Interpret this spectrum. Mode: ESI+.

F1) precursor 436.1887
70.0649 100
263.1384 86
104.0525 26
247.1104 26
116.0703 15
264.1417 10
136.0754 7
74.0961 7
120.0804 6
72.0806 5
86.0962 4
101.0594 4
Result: Likely formula C21H29N3O5S ([M+H]+, ion C21H30N3O5S+). Retention time: 11.1 min.
Chance of each structure for C21H29N3O5S [M+H]+: CSCCC(NC(C)=O)C(=O)N1CCCC1C(=O)NC(Cc1ccccc1)C(=O)O (in silico): 0.17 | other: 0.83
Peaks: 70.0649: C4H8N+ | 72.0806: C4H10N+ | 74.0961: C4H12N+ | 86.0962: C5H12N+ | 101.0594: C5H9O2+ | 104.0525: C4H10NS+ | 116.0703: C5H10NO2+ | 120.0804: C8H10N+ | 136.0754: C8H10NO+ | 263.1384: C14H19N2O3+

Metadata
Organism: Archangium primigenium
Mass spectrometer: Orbitrap Fusion
Method: Orbitrap Fusion
Study: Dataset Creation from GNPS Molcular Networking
Keywords: Archangium
